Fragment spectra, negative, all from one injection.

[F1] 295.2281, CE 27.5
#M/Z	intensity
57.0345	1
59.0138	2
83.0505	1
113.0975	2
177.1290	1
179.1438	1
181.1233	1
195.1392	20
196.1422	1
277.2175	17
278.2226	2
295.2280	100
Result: The ion is C18H31O3-. Estimated probability 1.00.
Fragment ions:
- 57.0345: C3H5O-
- 59.0138: C2H3O2-
- 113.0975: C7H13O-
- 179.1438: C12H19O-
- 195.1392: C12H19O2-
- 277.2175: C18H29O2- loss of H2O
- 295.2280: precursor

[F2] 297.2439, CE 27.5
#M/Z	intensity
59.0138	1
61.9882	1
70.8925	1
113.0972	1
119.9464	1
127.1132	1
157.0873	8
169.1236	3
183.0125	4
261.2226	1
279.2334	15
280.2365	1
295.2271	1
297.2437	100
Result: The ion is C18H33O3-. Estimated probability 1.00.
Fragment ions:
- 113.0972: C7H13O-
- 127.1132: C8H15O-
- 157.0873: C8H13O3-
- 169.1236: C10H17O2-
- 261.2226: C18H29O- loss of 2 H2O
- 279.2334: C18H31O2- loss of H2O
- 297.2437: precursor

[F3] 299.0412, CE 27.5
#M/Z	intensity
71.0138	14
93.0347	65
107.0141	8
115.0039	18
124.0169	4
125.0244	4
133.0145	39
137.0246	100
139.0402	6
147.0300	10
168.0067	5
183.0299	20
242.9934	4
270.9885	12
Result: Likely formula C12H12O9 ([M-H]-, ion C12H11O9-). Estimated probability 0.84.
Fragment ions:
- 71.0138: C3H3O2-
- 93.0347: C6H5O-
- 115.0039: C4H3O4-
- 125.0244: C6H5O3-
- 133.0145: C4H5O5-
- 137.0246: C7H5O3-
- 139.0402: C7H7O3-
- 147.0300: C5H7O5-
- 183.0299: C8H7O5-

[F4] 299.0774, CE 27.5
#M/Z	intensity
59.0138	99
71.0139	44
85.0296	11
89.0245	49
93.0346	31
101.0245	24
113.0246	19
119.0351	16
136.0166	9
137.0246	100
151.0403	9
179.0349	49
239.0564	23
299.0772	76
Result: The ion is C13H15O8-. Estimated probability 1.00.
Fragment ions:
- 59.0138: C2H3O2-
- 71.0139: C3H3O2-
- 85.0296: C4H5O2-
- 89.0245: C3H5O3-
- 93.0346: C6H5O-
- 101.0245: C4H5O3-
- 113.0246: C5H5O3-
- 119.0351: C4H7O4-
- 137.0246: C7H5O3-
- 151.0403: C8H7O3-
- 179.0349: C9H7O4-
- 239.0564: C11H11O6- loss of C2H4O2
- 299.0772: precursor

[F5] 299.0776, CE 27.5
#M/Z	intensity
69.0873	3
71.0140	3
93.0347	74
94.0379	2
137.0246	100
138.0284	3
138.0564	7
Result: Likely formula C13H16O8 ([M-H]-, ion C13H15O8-). Estimated probability 1.00.
Fragment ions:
- 93.0347: C6H5O-
- 137.0246: C7H5O3-
Chance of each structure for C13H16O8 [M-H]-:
- Benzoic acid + 1O, O-Hex, O=C(O)c1ccc(OC2OC(CO)C(O)C(O)C2O)cc1: 0.15
- not listed: 0.85

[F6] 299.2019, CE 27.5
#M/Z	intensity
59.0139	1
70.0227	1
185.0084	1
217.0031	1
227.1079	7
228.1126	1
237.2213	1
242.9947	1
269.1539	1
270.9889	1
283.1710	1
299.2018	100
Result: Likely formula C20H28O2 ([M-H]-, ion C20H27O2-). Class: Prenol lipids. Estimated probability 0.96.
Fragment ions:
- 59.0139: C2H3O2-
- 227.1079: C15H15O2- loss of C5H12
- 283.1710: C19H23O2- loss of CH4
- 299.2018: precursor
Chance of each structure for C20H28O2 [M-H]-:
- Sugiol, CC(C)c1cc2c(cc1O)C1(C)CCCC(C)(C)C1CC2=O: 0.29
- 7-Oxototarol, CC(C)c1c(O)ccc2c1C(=O)CC1C(C)(C)CCCC21C: 0.06
- CC(C)c1cc2c(cc1O)C(=O)CC1C(C)(C)CCCC21C: 0.05
- CCc1cc2c(cc1OC)C(=O)CC1C(C)(C)CCCC21C: 0.04
- not listed: 0.56

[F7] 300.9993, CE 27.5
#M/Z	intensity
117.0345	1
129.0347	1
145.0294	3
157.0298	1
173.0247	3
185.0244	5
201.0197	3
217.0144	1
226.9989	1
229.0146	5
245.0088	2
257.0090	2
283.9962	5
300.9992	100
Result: Ellagic acid, C14H6O8, [M-H]-, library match (level 2). SMILES O=c1oc2c(O)c(O)cc3c(=O)oc4c(O)c(O)cc1c4c23 No standard was run, so an isomer is possible.

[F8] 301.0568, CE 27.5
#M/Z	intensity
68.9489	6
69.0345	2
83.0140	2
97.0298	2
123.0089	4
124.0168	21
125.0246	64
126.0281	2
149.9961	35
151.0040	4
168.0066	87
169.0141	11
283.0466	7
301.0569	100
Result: Likely formula C12H14O9 ([M-H]-, ion C12H13O9-). Estimated probability 0.99.
Fragment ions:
- 124.0168: C6H4O3-•
- 125.0246: C6H5O3-
- 168.0066: C7H4O5-•
- 169.0141: C7H5O5-
- 283.0466: C12H11O8- loss of H2O
- 301.0569: precursor

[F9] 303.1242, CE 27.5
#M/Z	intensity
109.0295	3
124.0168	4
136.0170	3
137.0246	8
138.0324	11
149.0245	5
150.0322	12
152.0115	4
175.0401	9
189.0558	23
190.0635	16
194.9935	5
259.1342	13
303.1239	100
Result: Likely formula C17H20O5 ([M-H]-, ion C17H19O5-). Estimated probability 0.99.
Fragment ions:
- 109.0295: C6H5O2-
- 124.0168: C6H4O3-•
- 136.0170: C7H4O3-•
- 137.0246: C7H5O3-
- 138.0324: C7H6O3-•
- 149.0245: C8H5O3-
- 150.0322: C8H6O3-•
- 152.0115: C7H4O4-•
- 175.0401: C10H7O3-
- 189.0558: C11H9O3-
- 190.0635: C11H10O3-•
- 259.1342: C16H19O3- loss of CO2
- 303.1239: precursor
Chance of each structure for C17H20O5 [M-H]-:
- CC(C)=CCCC1(C)C=Cc2c(c(O)cc(O)c2C(=O)O)O1: 0.33
- CC(C)=CCCC1(C)Oc2c(O)ccc(C(=O)O)c2C2OC21: 0.12
- CC(C)=CCCC1(C)C=Cc2c(C(=O)O)cc(O)c(O)c2O1 (in silico): 0.03
- not listed: 0.52

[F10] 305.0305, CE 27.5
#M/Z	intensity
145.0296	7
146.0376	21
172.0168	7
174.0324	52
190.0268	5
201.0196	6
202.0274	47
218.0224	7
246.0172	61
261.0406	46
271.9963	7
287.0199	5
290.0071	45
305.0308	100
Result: Likely formula C14H10O8 ([M-H]-, ion C14H9O8-). Estimated probability 1.00.
Fragment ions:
- 145.0296: C9H5O2-
- 146.0376: C9H6O2-•
- 174.0324: C10H6O3-•
- 202.0274: C11H6O4-•
- 218.0224: C11H6O5-•
- 261.0406: C13H9O6- loss of CO2
- 305.0308: precursor

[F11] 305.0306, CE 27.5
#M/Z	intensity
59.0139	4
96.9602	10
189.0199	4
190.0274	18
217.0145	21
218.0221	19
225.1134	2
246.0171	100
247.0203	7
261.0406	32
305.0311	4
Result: Likely formula C14H10O8 ([M-H]-, ion C14H9O8-). Estimated probability 0.98.
Fragment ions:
- 190.0274: C10H6O4-•
- 218.0221: C11H6O5-•
- 261.0406: C13H9O6- loss of CO2
- 305.0311: precursor

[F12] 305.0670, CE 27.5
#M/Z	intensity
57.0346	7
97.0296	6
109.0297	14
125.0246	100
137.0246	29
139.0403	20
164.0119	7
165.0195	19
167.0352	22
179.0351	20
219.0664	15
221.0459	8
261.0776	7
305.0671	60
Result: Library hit: Epigallocatechin; C15H14O7; [M-H]-; Oc1cc(O)c2c(c1)OC(c1cc(O)c(O)c(O)c1)C(O)C2.
Fragment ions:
- 57.0346: C3H5O-
- 97.0296: C5H5O2-
- 109.0297: C6H5O2-
- 125.0246: C6H5O3- (*c1cc(O)c(O)c(O)c1)
- 137.0246: C7H5O3-
- 139.0403: C7H7O3-
- 165.0195: C8H5O4-
- 167.0352: C8H7O4-
- 179.0351: C9H7O4- (*C1Oc2cc(O)cc(O)c2CC1O)
- 219.0664: C12H11O4- loss of C3H2O3
- 221.0459: C11H9O5- loss of C4H4O2
- 261.0776: C14H13O5- loss of CO2
- 305.0671: precursor

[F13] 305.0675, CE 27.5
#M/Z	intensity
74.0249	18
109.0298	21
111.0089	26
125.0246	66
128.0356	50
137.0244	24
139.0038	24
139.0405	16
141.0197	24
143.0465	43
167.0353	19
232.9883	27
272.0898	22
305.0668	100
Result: The ion is C15H13O7-. Estimated probability 0.98.
Fragment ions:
- 109.0298: C6H5O2-
- 111.0089: C5H3O3-
- 125.0246: C6H5O3-
- 137.0244: C7H5O3-
- 139.0405: C7H7O3-
- 141.0197: C6H5O4-
- 167.0353: C8H7O4-
- 305.0668: precursor

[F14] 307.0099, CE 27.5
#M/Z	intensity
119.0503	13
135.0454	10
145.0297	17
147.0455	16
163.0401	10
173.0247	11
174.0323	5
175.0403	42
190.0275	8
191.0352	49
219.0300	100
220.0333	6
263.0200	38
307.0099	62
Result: The ion is C13H7O9-. Estimated probability 1.00.
Fragment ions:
- 145.0297: C9H5O2-
- 175.0403: C10H7O3-
- 191.0352: C10H7O4-
- 219.0300: C11H7O5- loss of C2O4
- 263.0200: C12H7O7- loss of CO2
- 307.0099: precursor

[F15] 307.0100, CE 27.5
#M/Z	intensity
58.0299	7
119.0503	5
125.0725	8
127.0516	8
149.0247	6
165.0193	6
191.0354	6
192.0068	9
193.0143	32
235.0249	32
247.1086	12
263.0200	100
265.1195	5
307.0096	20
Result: The ion is C13H7O9-. Estimated probability 1.00.
Fragment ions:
- 191.0354: C10H7O4-
- 193.0143: C9H5O5-
- 235.0249: C11H7O6- loss of C2O3
- 263.0200: C12H7O7- loss of CO2
- 307.0096: precursor

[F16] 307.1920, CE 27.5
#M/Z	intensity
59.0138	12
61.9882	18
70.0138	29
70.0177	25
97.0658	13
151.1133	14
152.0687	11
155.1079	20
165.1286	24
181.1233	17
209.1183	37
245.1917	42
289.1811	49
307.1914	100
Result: The ion is C18H27O4-. Estimated probability 0.99.
Fragment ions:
- 59.0138: C2H3O2-
- 97.0658: C6H9O-
- 151.1133: C10H15O-
- 155.1079: C9H15O2-
- 165.1286: C11H17O-
- 181.1233: C11H17O2-
- 209.1183: C12H17O3- loss of C6H10O
- 245.1917: C17H25O- loss of CH2O3
- 289.1811: C18H25O3- loss of H2O
- 307.1914: precursor

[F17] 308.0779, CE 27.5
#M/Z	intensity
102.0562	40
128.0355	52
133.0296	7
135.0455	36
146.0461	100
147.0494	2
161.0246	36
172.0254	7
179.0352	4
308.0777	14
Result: The ion is C14H14NO7-. Estimated probability 1.00.
Fragment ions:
- 102.0562: C4H8NO2-
- 128.0355: C5H6NO3-
- 133.0296: C8H5O2-
- 135.0455: C8H7O2-
- 146.0461: C5H8NO4-
- 161.0246: C9H5O3-
- 172.0254: C6H6NO5-
- 179.0352: C9H7O4-
- 308.0777: precursor

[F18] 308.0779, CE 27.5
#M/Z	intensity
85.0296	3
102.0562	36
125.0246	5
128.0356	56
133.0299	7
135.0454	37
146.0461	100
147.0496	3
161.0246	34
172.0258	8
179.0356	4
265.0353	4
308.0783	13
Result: The ion is C14H14NO7-. Estimated probability 1.00.
Fragment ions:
- 102.0562: C4H8NO2-
- 125.0246: C6H5O3-
- 128.0356: C5H6NO3-
- 133.0299: C8H5O2-
- 135.0454: C8H7O2-
- 146.0461: C5H8NO4-
- 161.0246: C9H5O3-
- 172.0258: C6H6NO5-
- 308.0783: precursor

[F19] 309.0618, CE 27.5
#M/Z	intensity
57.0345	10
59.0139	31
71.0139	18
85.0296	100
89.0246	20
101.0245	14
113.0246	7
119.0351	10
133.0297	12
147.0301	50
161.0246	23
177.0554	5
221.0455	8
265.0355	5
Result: The ion is C14H13O8-. Estimated probability 1.00.
Fragment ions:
- 57.0345: C3H5O-
- 59.0139: C2H3O2-
- 71.0139: C3H3O2-
- 85.0296: C4H5O2-
- 89.0246: C3H5O3-
- 101.0245: C4H5O3-
- 113.0246: C5H5O3-
- 119.0351: C4H7O4-
- 133.0297: C8H5O2-
- 147.0301: C5H7O5-
- 161.0246: C9H5O3-
- 177.0554: C10H9O3-
- 221.0455: C11H9O5- loss of C3H4O3
- 265.0355: C12H9O7- loss of C2H4O

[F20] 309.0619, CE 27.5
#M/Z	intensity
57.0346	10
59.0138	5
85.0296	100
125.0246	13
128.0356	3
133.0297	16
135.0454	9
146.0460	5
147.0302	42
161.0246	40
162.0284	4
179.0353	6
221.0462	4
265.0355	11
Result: The ion is C14H13O8-. Class: Cinnamic acids and derivatives. Estimated probability 1.00.
Fragment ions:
- 57.0346: C3H5O-
- 59.0138: C2H3O2-
- 85.0296: C4H5O2-
- 125.0246: C6H5O3-
- 133.0297: C8H5O2-
- 135.0454: C8H7O2-
- 147.0302: C5H7O5-
- 161.0246: C9H5O3-
- 179.0353: C9H7O4-
- 265.0355: C12H9O7- loss of C2H4O

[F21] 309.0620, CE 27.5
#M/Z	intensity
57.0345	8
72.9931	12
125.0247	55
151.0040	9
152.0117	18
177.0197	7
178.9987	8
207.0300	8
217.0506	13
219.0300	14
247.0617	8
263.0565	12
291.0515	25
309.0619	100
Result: The ion is C14H13O8-. Estimated probability 1.00.
Fragment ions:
- 57.0345: C3H5O-
- 72.9931: C2HO3-
- 125.0247: C6H5O3-
- 152.0117: C7H4O4-•
- 177.0197: C9H5O4-
- 207.0300: C10H7O5-
- 217.0506: C12H9O4- loss of C2H4O4
- 219.0300: C11H7O5- loss of C3H6O3
- 247.0617: C13H11O5- loss of CH2O3
- 263.0565: C13H11O6- loss of CH2O2
- 291.0515: C14H11O7- loss of H2O
- 309.0619: precursor

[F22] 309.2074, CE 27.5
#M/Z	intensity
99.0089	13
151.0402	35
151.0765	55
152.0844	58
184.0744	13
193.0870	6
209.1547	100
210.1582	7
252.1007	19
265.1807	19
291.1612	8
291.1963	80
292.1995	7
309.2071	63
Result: The ion is C18H29O4-. Estimated probability 1.00.
Fragment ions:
- 99.0089: C4H3O3-
- 151.0402: C8H7O3-
- 151.0765: C9H11O2-
- 152.0844: C9H12O2-•
- 184.0744: C9H12O4-•
- 193.0870: C11H13O3-
- 209.1547: C13H21O2-
- 265.1807: C16H25O3- loss of C2H4O
- 291.1963: C18H27O3- loss of H2O
- 309.2071: precursor

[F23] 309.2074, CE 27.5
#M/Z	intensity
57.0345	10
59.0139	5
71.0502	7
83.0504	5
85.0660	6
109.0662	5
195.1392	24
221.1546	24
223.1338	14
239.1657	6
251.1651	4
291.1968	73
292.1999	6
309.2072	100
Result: The ion is C18H29O4-. Estimated probability 1.00.
Fragment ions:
- 57.0345: C3H5O-
- 59.0139: C2H3O2-
- 71.0502: C4H7O-
- 83.0504: C5H7O-
- 85.0660: C5H9O-
- 109.0662: C7H9O-
- 195.1392: C12H19O2-
- 221.1546: C14H21O2- loss of C4H8O2
- 223.1338: C13H19O3- loss of C5H10O
- 239.1657: C14H23O3- loss of C4H6O
- 251.1651: C15H23O3- loss of C3H6O
- 291.1968: C18H27O3- loss of H2O
- 309.2072: precursor

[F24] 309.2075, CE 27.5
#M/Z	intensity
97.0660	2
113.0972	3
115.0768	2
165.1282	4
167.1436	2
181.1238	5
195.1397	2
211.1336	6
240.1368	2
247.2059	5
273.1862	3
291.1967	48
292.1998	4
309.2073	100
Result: The ion is C18H29O4-. Estimated probability 1.00.
Fragment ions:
- 97.0660: C6H9O-
- 113.0972: C7H13O-
- 115.0768: C6H11O2-
- 165.1282: C11H17O-
- 167.1436: C11H19O-
- 181.1238: C11H17O2-
- 211.1336: C12H19O3- loss of C6H10O
- 273.1862: C18H25O2- loss of 2 H2O
- 291.1967: C18H27O3- loss of H2O
- 309.2073: precursor

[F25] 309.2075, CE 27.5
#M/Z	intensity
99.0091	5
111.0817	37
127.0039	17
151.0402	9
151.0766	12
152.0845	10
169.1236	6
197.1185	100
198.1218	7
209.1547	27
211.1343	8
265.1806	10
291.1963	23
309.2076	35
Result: The ion is C18H29O4-. Estimated probability 1.00.
Fragment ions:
- 99.0091: C4H3O3-
- 111.0817: C7H11O-
- 127.0039: C5H3O4-
- 151.0402: C8H7O3-
- 151.0766: C9H11O2-
- 169.1236: C10H17O2-
- 197.1185: C11H17O3-
- 209.1547: C13H21O2-
- 211.1343: C12H19O3- loss of C6H10O
- 265.1806: C16H25O3- loss of C2H4O
- 291.1963: C18H27O3- loss of H2O
- 309.2076: precursor

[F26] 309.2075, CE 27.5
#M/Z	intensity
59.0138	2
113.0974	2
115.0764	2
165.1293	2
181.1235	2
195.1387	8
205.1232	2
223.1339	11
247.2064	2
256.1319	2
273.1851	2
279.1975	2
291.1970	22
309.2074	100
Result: The ion is C18H29O4-. Estimated probability 1.00.
Fragment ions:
- 59.0138: C2H3O2-
- 113.0974: C7H13O-
- 115.0764: C6H11O2-
- 165.1293: C11H17O-
- 181.1235: C11H17O2-
- 195.1387: C12H19O2-
- 205.1232: C13H17O2-
- 223.1339: C13H19O3- loss of C5H10O
- 247.2064: C17H27O- loss of CH2O3
- 279.1975: C17H27O3- loss of CH2O
- 291.1970: C18H27O3- loss of H2O
- 309.2074: precursor

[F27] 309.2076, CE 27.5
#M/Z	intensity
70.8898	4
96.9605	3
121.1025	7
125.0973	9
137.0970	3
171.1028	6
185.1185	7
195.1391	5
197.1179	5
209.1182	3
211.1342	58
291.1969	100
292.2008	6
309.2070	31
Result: The ion is C18H29O4-. Estimated probability 1.00.
Fragment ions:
- 121.1025: C9H13-
- 125.0973: C8H13O-
- 171.1028: C9H15O3-
- 185.1185: C10H17O3-
- 195.1391: C12H19O2-
- 197.1179: C11H17O3-
- 211.1342: C12H19O3- loss of C6H10O
- 291.1969: C18H27O3- loss of H2O
- 309.2070: precursor

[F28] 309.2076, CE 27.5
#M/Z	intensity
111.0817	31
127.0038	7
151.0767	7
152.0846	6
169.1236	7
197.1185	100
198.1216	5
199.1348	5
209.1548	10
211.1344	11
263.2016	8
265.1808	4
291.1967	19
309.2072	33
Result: The ion is C18H29O4-. Estimated probability 1.00.
Fragment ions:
- 111.0817: C7H11O-
- 127.0038: C5H3O4-
- 151.0767: C9H11O2-
- 169.1236: C10H17O2-
- 197.1185: C11H17O3-
- 199.1348: C11H19O3-
- 209.1548: C13H21O2-
- 211.1344: C12H19O3- loss of C6H10O
- 263.2016: C17H27O2- loss of CH2O2
- 265.1808: C16H25O3- loss of C2H4O
- 291.1967: C18H27O3- loss of H2O
- 309.2072: precursor

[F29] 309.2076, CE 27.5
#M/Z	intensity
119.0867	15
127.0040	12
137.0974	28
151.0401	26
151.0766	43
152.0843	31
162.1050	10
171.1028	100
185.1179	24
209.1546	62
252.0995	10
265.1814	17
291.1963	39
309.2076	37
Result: The ion is C18H29O4-. Estimated probability 1.00.
Fragment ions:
- 119.0867: C9H11-
- 127.0040: C5H3O4-
- 137.0974: C9H13O-
- 151.0401: C8H7O3-
- 151.0766: C9H11O2-
- 152.0843: C9H12O2-•
- 171.1028: C9H15O3-
- 185.1179: C10H17O3-
- 209.1546: C13H21O2-
- 265.1814: C16H25O3- loss of C2H4O
- 291.1963: C18H27O3- loss of H2O
- 309.2076: precursor

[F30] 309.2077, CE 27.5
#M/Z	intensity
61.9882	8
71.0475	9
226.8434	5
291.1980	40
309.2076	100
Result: The ion is C18H29O4-. Estimated probability 0.96.
Fragment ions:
- 291.1980: C18H27O3- loss of H2O
- 309.2076: precursor

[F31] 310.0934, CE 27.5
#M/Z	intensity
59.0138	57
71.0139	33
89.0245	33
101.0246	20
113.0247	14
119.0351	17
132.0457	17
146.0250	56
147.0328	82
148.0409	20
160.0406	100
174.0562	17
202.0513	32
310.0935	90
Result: Likely formula C14H17NO7 ([M-H]-, ion C14H16NO7-). Estimated probability 1.00.
Fragment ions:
- 59.0138: C2H3O2-
- 71.0139: C3H3O2-
- 89.0245: C3H5O3-
- 101.0246: C4H5O3-
- 113.0247: C5H5O3-
- 119.0351: C4H7O4-
- 132.0457: C8H6NO-
- 147.0328: C8H5NO2-•
- 148.0409: C8H6NO2-
- 160.0406: C9H6NO2-
- 174.0562: C10H8NO2-
- 202.0513: C11H8NO3-
- 310.0935: precursor

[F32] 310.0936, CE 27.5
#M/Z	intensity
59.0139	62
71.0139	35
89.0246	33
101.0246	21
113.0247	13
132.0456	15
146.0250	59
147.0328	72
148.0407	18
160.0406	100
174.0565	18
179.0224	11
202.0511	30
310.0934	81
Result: Likely formula C14H17NO7 ([M-H]-, ion C14H16NO7-). Estimated probability 1.00.
Fragment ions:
- 59.0139: C2H3O2-
- 71.0139: C3H3O2-
- 89.0246: C3H5O3-
- 101.0246: C4H5O3-
- 113.0247: C5H5O3-
- 132.0456: C8H6NO-
- 147.0328: C8H5NO2-•
- 148.0407: C8H6NO2-
- 160.0406: C9H6NO2-
- 174.0565: C10H8NO2-
- 179.0224: C8H5NO4-•
- 202.0511: C11H8NO3-
- 310.0934: precursor

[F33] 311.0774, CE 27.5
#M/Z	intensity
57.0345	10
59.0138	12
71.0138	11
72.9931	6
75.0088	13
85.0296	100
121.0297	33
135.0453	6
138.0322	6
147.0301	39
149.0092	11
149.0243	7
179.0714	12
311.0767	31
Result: Likely formula C14H16O8 ([M-H]-, ion C14H15O8-). Estimated probability 0.96.
Fragment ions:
- 57.0345: C3H5O-
- 59.0138: C2H3O2-
- 71.0138: C3H3O2-
- 72.9931: C2HO3-
- 75.0088: C2H3O3-
- 85.0296: C4H5O2-
- 121.0297: C7H5O2-
- 135.0453: C8H7O2-
- 147.0301: C5H7O5-
- 149.0092: C4H5O6-
- 149.0243: C8H5O3-
- 179.0714: C10H11O3-
- 311.0767: precursor

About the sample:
Species named by the depositors: Persicaria chinensis
Acquired on: Q Exactive
Project: Reference metabolome of Persicaria chinensis, several tissues, redundant spectra removed
